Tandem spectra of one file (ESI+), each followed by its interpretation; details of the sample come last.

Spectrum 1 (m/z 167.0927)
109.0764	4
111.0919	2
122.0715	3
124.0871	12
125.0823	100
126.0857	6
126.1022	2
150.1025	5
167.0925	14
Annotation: Ion formula C7H11N4O+; adduct and structure open. Estimated probability 0.98. It comes off at 6.8 min.
Assigned peaks: 109.0764 C6H9N2+ (loss of CH2N2O); 124.0871 C6H10N3+ (loss of HNCO); 125.0823 C5H9N4+ (loss of C2H2O); 167.0925 precursor

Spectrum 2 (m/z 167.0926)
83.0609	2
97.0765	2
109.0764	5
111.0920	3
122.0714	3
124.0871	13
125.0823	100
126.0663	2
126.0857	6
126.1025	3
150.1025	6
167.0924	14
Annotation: C7H11N4O+; most likely C7H10N4O as [M+H]+. No structure assigned. Estimated probability 0.95. It comes off at 6.9 min.
Assigned peaks: 109.0764 C6H9N2+ (loss of CH2N2O); 124.0871 C6H10N3+ (loss of HNCO); 125.0823 C5H9N4+ (loss of C2H2O); 167.0924 precursor
Ranked candidates for C7H10N4O [M+H]+: CC(=O)Nc1nc(C)nc(C)n1 (in silico) 0.06; CC(=O)Nc1nnc(C)c(C)n1 (in silico) 0.05; N-[6-(methylamino)pyrimidin-4-yl]acetamide, CNc1cc(NC(C)=O)ncn1 0.04; something else 0.85

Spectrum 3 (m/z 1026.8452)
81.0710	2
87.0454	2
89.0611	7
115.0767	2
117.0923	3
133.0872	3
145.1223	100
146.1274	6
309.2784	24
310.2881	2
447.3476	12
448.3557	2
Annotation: No annotation. It comes off at 6.9 min.

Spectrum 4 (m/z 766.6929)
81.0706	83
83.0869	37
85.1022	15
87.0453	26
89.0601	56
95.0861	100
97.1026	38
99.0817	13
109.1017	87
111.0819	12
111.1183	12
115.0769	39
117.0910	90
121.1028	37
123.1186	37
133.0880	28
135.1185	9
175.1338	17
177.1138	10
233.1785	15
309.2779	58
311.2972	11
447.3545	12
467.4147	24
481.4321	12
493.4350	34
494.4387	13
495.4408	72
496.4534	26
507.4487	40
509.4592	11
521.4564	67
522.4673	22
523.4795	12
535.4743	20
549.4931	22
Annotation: [M+NH4]+ of TG 44:1, C47H88O6 (rule-based lipid annotation). It comes off at 6.9 min.
Assigned peaks: 81.0706 C6H9+; 85.1022 C6H13+; 87.0453 C4H7O2+; 95.0861 C7H11+; 99.0817 C6H11O+; 109.1017 C8H13+; 117.0910 C6H13O2+; 175.1338 C9H19O3+; 233.1785 C15H23NO+•; 311.2972 C20H39O2+; 495.4408 C31H59O4+; 509.4592 C32H61O4+; 521.4564 C33H61O4+; 535.4743 C34H63O4+

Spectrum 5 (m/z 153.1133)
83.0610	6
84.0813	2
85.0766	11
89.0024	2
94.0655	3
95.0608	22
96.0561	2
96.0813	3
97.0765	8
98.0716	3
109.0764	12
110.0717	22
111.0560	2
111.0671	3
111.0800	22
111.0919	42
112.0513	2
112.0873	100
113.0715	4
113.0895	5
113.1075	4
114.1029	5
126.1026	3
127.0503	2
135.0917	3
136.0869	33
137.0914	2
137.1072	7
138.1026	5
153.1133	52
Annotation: Ion formula C7H13N4+; adduct and structure open. Estimated probability 1.00. It comes off at 6.8 min.
Assigned peaks: 83.0610 C4H7N2+ (loss of C3H6N2); 85.0766 C4H9N2+ (loss of C3H4N2); 95.0608 C5H7N2+ (loss of C2H6N2); 97.0765 C5H9N2+ (loss of C2H4N2); 109.0764 C6H9N2+ (loss of CH4N2); 110.0717 C5H8N3+ (loss of C2H5N); 111.0919 C6H11N2+ (loss of CH2N2); 112.0873 C5H10N3+ (loss of C2H3N); 114.1029 C5H12N3+ (loss of C2HN); 136.0869 C7H10N3+ (loss of NH3); 153.1133 precursor

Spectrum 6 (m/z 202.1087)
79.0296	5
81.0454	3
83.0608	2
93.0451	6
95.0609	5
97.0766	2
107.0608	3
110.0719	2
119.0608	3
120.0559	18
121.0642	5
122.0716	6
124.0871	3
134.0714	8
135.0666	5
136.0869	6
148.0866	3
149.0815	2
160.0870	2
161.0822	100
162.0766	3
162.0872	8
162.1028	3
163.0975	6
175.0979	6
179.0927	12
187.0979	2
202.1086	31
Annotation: Ion formula C10H12N5+; adduct and structure open. Estimated probability 0.99. It comes off at 6.8 min.
Assigned peaks: 79.0296 C4H3N2+ (loss of C6H9N3); 93.0451 C5H5N2+ (loss of C5H7N3); 95.0609 C5H7N2+ (loss of C5H5N3); 120.0559 C6H6N3+ (loss of C4H6N2); 122.0716 C6H8N3+ (loss of C4H4N2); 134.0714 C7H8N3+ (loss of C3H4N2); 135.0666 C6H7N4+ (loss of C4H5N); 136.0869 C7H10N3+ (loss of C3H2N2); 161.0822 C8H9N4+ (loss of C2H3N); 163.0975 C8H11N4+ (loss of C2HN); 175.0979 C9H11N4+ (loss of HCN); 202.1086 precursor

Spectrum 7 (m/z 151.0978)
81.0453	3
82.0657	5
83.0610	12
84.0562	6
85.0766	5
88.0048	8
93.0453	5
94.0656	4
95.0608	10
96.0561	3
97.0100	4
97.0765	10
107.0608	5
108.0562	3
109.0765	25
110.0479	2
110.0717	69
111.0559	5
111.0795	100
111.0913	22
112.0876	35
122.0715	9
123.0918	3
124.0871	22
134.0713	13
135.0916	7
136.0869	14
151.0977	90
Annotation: Ion formula C7H11N4+; adduct and structure open. Estimated probability 0.99. It comes off at 6.9 min.
Assigned peaks: 82.0657 C5H8N+ (loss of C2H3N3); 83.0610 C4H7N2+ (loss of C3H4N2); 84.0562 C3H6N3+ (loss of C4H5N); 85.0766 C4H9N2+ (loss of C3H2N2); 93.0453 C5H5N2+ (loss of C2H6N2); 94.0656 C6H8N+ (loss of CH3N3); 95.0608 C5H7N2+ (loss of C2H4N2); 97.0765 C5H9N2+ (loss of C2H2N2); 107.0608 C6H7N2+ (loss of CH4N2); 109.0765 C6H9N2+ (loss of CH2N2); 110.0717 C5H8N3+ (loss of C2H3N); 111.0913 C6H11N2+ (loss of CN2); 112.0876 C5H10N3+ (loss of C2HN); 122.0715 C6H8N3+ (loss of CH3N); 124.0871 C6H10N3+ (loss of HCN); 134.0713 C7H8N3+ (loss of NH3); 151.0977 precursor

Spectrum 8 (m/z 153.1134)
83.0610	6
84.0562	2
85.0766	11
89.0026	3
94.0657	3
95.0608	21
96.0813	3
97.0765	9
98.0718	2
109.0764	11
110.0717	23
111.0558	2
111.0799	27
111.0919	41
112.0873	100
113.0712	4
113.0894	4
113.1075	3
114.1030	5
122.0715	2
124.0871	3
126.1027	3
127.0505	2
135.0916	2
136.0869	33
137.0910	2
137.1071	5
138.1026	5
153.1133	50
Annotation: Ion formula C7H13N4+; adduct and structure open. Estimated probability 1.00. It comes off at 6.9 min.
Assigned peaks: 83.0610 C4H7N2+ (loss of C3H6N2); 85.0766 C4H9N2+ (loss of C3H4N2); 95.0608 C5H7N2+ (loss of C2H6N2); 97.0765 C5H9N2+ (loss of C2H4N2); 109.0764 C6H9N2+ (loss of CH4N2); 110.0717 C5H8N3+ (loss of C2H5N); 111.0919 C6H11N2+ (loss of CH2N2); 112.0873 C5H10N3+ (loss of C2H3N); 114.1030 C5H12N3+ (loss of C2HN); 136.0869 C7H10N3+ (loss of NH3); 153.1133 precursor

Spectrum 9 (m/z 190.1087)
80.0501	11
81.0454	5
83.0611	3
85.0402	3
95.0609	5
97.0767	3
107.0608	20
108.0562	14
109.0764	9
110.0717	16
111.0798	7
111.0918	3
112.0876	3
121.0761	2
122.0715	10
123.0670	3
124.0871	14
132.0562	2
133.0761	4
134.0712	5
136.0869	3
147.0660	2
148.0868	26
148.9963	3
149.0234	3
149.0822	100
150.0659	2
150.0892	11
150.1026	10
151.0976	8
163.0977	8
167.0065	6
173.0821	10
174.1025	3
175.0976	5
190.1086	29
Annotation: Ion formula C9H12N5+; adduct and structure open. Estimated probability 0.97. It comes off at 6.9 min.
Assigned peaks: 80.0501 C5H6N+ (loss of C4H6N4); 81.0454 C4H5N2+ (loss of C5H7N3); 95.0609 C5H7N2+ (loss of C4H5N3); 107.0608 C6H7N2+ (loss of C3H5N3); 108.0562 C5H6N3+ (loss of C4H6N2); 109.0764 C6H9N2+ (loss of C3H3N3); 110.0717 C5H8N3+ (loss of C4H4N2); 122.0715 C6H8N3+ (loss of C3H4N2); 124.0871 C6H10N3+ (loss of C3H2N2); 134.0712 C7H8N3+ (loss of C2H4N2); 148.0868 C8H10N3+ (loss of CH2N2); 149.0822 C7H9N4+ (loss of C2H3N); 150.1026 C8H12N3+ (loss of CN2); 151.0976 C7H11N4+ (loss of C2HN); 163.0977 C8H11N4+ (loss of HCN); 173.0821 C9H9N4+ (loss of NH3); 190.1086 precursor

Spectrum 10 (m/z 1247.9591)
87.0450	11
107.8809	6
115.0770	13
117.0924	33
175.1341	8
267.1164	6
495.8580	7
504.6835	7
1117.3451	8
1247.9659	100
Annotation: Not annotated. It comes off at 6.9 min.

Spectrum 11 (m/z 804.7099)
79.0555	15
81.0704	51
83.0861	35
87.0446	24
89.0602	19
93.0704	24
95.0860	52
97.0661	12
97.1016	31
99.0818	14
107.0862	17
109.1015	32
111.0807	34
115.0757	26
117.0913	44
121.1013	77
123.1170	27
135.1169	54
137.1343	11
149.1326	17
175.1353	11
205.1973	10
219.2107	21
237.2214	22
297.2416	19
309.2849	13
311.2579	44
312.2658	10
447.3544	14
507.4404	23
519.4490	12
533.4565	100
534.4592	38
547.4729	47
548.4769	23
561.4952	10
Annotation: Lipid: TG 47:3 (C50H90O6, [M+NH4]+). It comes off at 6.8 min.
Assigned peaks: 79.0555 C6H7+; 81.0704 C6H9+; 83.0861 C6H11+; 87.0446 C4H7O2+; 93.0704 C7H9+; 95.0860 C7H11+; 97.0661 C6H9O+; 97.1016 C7H13+; 107.0862 C8H11+; 109.1015 C8H13+; 111.0807 C7H11O+; 115.0757 C6H11O2+; 117.0913 C6H13O2+; 121.1013 C9H13+; 135.1169 C10H15+; 149.1326 C11H17+; 175.1353 C12H17N+•; 219.2107 C16H27+; 237.2214 C16H29O+; 311.2579 C19H35O3+; 507.4404 C32H59O4+; 533.4565 C34H61O4+; 547.4729 C35H63O4+

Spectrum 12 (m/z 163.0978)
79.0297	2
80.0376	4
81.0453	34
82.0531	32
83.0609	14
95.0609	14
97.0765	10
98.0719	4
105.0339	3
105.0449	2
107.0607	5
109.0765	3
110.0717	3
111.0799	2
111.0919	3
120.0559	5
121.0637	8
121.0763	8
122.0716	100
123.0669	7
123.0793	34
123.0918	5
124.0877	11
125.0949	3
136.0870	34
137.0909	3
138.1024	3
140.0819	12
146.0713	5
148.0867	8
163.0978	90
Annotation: Ion formula C8H11N4+; adduct and structure open. Estimated probability 1.00. It comes off at 6.8 min.
Assigned peaks: 81.0453 C4H5N2+ (loss of C4H6N2); 83.0609 C4H7N2+ (loss of C4H4N2); 95.0609 C5H7N2+ (loss of C3H4N2); 97.0765 C5H9N2+ (loss of C3H2N2); 98.0719 C4H8N3+ (loss of C4H3N); 107.0607 C6H7N2+ (loss of C2H4N2); 120.0559 C6H6N3+ (loss of C2H5N); 121.0763 C7H9N2+ (loss of CH2N2); 122.0716 C6H8N3+ (loss of C2H3N); 123.0669 C5H7N4+ (loss of C3H4); 123.0793 C6H9N3+•; 123.0918 C7H11N2+ (loss of CN2); 124.0877 C6H10N3+ (loss of C2HN); 136.0870 C7H10N3+ (loss of HCN); 146.0713 C8H8N3+ (loss of NH3); 163.0978 precursor

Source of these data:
Listed for the study as a whole: Homo sapiens, environmental samples
Acquired on: Orbitrap (Q-Exactive)
Preparation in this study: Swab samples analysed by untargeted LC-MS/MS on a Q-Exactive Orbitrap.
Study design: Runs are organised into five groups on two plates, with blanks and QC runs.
Material: swab
